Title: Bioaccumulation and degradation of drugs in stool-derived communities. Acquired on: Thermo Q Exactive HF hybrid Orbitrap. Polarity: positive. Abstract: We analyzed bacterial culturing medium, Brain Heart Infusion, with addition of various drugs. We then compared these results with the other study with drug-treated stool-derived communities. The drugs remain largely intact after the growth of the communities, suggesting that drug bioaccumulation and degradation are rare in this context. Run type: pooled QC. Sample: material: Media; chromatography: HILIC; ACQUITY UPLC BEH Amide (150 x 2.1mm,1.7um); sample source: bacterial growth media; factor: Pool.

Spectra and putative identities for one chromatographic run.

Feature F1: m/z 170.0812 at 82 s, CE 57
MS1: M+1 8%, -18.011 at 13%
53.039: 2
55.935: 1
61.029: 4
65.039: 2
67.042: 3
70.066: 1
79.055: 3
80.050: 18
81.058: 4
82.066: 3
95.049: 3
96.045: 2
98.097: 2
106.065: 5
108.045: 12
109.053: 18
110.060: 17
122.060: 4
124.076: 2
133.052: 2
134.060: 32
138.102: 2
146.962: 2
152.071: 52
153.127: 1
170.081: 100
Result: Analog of Ginkgotoxin (COCc1c(CO)cnc(C)c1O); mass difference -14.0157, -CH2. So [M+H]+ of C8H11NO3. Most simply one CH2 fewer (demethylated form or lower homolog), position undetermined. The scaffold is a hypothesis.
Annotated peaks: 53.039 C4H5+; 65.039 C5H5+; 79.055 C6H7+ (loss of C2H5NO3); 80.050 C5H6N+ (loss of C3H6O3); 82.066 C5H8N+ (loss of C3H4O3); 95.049 C6H7O+ (loss of C2H5NO2); 96.045 C5H6NO+ (loss of C3H6O2); 106.065 C7H8N+ (loss of CH2O2 + H2O); 109.053 C6H7NO+•; 110.060 C6H8NO+ (loss of C2H4O2); 124.076 C7H10NO+ (loss of CH2O2); 134.060 C8H8NO+ (loss of 2 H2O); 152.071 C8H10NO2+ (loss of H2O); 170.081 precursor

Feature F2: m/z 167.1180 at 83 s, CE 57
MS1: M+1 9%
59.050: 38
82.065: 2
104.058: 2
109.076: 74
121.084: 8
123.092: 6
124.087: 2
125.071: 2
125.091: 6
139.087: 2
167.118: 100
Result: Composition C9H15N2O+; not identified further. (p = 0.97).
Annotated peaks: 59.050 C3H7O+; 109.076 C6H9N2+ (loss of C3H6O); 123.092 C7H11N2+ (loss of C2H4O); 167.118 precursor

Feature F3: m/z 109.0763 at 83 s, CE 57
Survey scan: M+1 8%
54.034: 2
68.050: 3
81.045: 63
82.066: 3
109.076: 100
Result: Composition C6H9N2+; not identified further. (p = 1.00).
Annotated peaks: 68.050 C4H6N+ (loss of C2H3N); 81.045 C4H5N2+ (loss of C2H4); 82.066 C5H8N+ (loss of HCN); 109.076 precursor

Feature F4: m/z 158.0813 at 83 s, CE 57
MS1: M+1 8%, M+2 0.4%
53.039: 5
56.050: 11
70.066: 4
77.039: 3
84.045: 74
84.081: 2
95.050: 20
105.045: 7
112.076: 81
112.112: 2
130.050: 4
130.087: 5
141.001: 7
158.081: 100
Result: Composition C7H12NO3+; not identified further. (p = 1.00).
Annotated peaks: 53.039 C4H5+; 56.050 C3H6N+; 70.066 C4H8N+ (loss of C3H4O3); 77.039 C6H5+ (loss of CH7NO3); 84.045 C4H6NO+ (loss of C3H6O2); 95.050 C6H7O+ (loss of CH5NO2); 112.076 C6H10NO+ (loss of CH2O2); 130.050 C5H8NO3+ (loss of C2H4); 130.087 C6H12NO2+ (loss of CO); 158.081 precursor

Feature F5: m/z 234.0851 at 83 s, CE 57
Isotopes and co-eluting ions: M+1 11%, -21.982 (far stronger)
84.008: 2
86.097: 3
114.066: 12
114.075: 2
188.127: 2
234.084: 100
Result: Likely formula C9H13N3O3 ([M+Na]+, ion C9H13N3NaO3+). Likely class: Carboxylic acids and derivatives. This ion alone may not settle the call. (p = 0.91).
Annotated peaks: 84.008 C3H2NO2+; 86.097 C5H12N+; 114.066 C4H8N3O+; 234.084 precursor

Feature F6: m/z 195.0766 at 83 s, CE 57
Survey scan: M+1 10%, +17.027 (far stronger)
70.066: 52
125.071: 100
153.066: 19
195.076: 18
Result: Composition C9H11N2O3+; not identified further. (p = 1.00).
Annotated peaks: 70.066 C4H8N+; 125.071 C6H9N2O+ (loss of C3H2O2); 153.066 C7H9N2O2+ (loss of C2H2O); 195.076 precursor

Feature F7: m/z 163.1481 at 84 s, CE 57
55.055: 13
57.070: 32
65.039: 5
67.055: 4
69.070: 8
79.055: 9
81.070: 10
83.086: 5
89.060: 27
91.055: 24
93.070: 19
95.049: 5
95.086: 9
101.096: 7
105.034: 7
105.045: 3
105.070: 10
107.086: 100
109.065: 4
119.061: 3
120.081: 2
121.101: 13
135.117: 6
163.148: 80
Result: Composition C12H19+; not identified further. (p = 0.99).
Annotated peaks: 55.055 C4H7+; 57.070 C4H9+; 65.039 C5H5+ (loss of C7H14); 69.070 C5H9+ (loss of C7H10); 79.055 C6H7+ (loss of C6H12); 81.070 C6H9+ (loss of C6H10); 83.086 C6H11+ (loss of C6H8); 91.055 C7H7+ (loss of C5H12); 93.070 C7H9+ (loss of C5H10); 95.086 C7H11+ (loss of C5H8); 105.070 C8H9+ (loss of C4H10); 107.086 C8H11+ (loss of C4H8); 121.101 C9H13+ (loss of C3H6); 135.117 C10H15+ (loss of C2H4); 163.148 precursor

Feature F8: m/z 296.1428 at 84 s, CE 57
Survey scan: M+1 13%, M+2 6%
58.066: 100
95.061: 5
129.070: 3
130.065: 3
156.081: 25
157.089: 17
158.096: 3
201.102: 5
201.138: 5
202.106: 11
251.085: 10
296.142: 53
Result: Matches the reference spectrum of sumatriptan. Formula C14H21N3O2S, ion [M+H]+, structure CNS(=O)(=O)Cc1ccc2[nH]cc(CCN(C)C)c2c1. Belongs to Organoheterocyclic compounds > Indoles and derivatives.
Annotated peaks: 58.066 C3H8N+ dimethyliminium; 129.070 C10H9+; 130.065 C9H8N+ indolylmethyl (quinolinium); 156.081 C11H10N+; 157.089 C11H11N+•; 251.085 C12H15N2O2S+ (loss of C2H7N); 296.142 precursor

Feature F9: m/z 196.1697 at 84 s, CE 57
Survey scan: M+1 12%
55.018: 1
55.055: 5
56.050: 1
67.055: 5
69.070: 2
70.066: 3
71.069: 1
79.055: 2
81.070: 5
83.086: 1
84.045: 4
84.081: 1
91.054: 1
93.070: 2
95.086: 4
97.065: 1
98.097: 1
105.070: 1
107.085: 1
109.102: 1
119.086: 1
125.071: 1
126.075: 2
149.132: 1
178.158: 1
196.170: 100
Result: Likely formula C12H21NO ([M+H]+, ion C12H22NO+). (p = 0.73).
Annotated peaks: 55.018 C3H3O+; 55.055 C4H7+; 56.050 C3H6N+; 67.055 C5H7+; 69.070 C5H9+; 70.066 C4H8N+; 79.055 C6H7+; 81.070 C6H9+; 83.086 C6H11+; 84.045 C4H6NO+; 84.081 C5H10N+; 91.054 C7H7+; 93.070 C7H9+; 95.086 C7H11+; 97.065 C6H9O+ (loss of C6H13N); 98.097 C6H12N+ (loss of C6H10O); 105.070 C8H9+ (loss of C4H13NO); 107.085 C8H11+ (loss of C4H11NO); 109.102 C8H13+ (loss of C4H9NO); 119.086 C9H11+ (loss of C3H11NO); 149.132 C11H17+ (loss of CH5NO); 196.170 precursor
Candidates for C12H21NO [M+H]+, with the chance of each: 5-[(E)-oct-1-enyl]pyrrolidin-2-one, CCCCCCC=CC1CCC(=O)N1: 16%; other: 84%

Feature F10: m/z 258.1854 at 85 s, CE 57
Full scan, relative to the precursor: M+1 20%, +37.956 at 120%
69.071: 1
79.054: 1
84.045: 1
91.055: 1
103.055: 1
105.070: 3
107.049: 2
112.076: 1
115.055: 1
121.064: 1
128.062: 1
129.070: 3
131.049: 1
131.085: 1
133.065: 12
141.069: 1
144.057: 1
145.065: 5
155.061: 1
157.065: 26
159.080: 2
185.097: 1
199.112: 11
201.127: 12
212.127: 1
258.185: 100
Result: [M+H]+, C17H23NO, CN1CCC23CCCCC2C1Cc1ccc(O)cc13, Dextrorphan [level 2]. Class: Alkaloids and derivatives > Morphinans.
Annotated peaks: 69.071 C5H9+; 105.070 C8H9+; 107.049 C7H7O+ hydroxybenzyl; 115.055 C9H7+; 121.064 C8H9O+; 129.070 C10H9+; 131.049 C9H7O+; 131.085 C10H11+; 133.065 C9H9O+; 141.069 C11H9+; 145.065 C10H9O+; 157.065 C11H9O+; 159.080 C11H11O+ (loss of C6H13N); 185.097 C13H13O+ (loss of C4H11N); 199.112 C14H15O+ (loss of C3H9N); 201.127 C14H17O+ (loss of C3H7N); 258.185 precursor

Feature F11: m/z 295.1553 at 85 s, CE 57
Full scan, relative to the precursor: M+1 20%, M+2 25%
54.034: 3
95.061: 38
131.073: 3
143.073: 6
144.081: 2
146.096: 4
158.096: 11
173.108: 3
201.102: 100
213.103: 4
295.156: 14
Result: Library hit: alosetron; C17H18N4O; [M+H]+; Cc1[nH]cnc1CN1CCc2c(c3ccccc3n2C)C1=O. Belongs to Indoles and derivatives.
Annotated peaks: 54.034 C3H4N+; 95.061 C5H7N2+; 144.081 C10H10N+; 146.096 C10H12N+; 158.096 C11H12N+; 173.108 C11H13N2+; 201.102 C12H13N2O+ (loss of C5H6N2); 213.103 C13H13N2O+ (loss of C4H6N2); 295.156 precursor

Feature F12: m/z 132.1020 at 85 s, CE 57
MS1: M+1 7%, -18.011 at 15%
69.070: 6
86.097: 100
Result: Composition C6H14NO2+; not identified further. Likely class: Carboxylic acids and derivatives. (p = 1.00).
Annotated peaks: 69.070 C5H9+ (loss of CH5NO2); 86.097 C5H12N+ (loss of CH2O2)
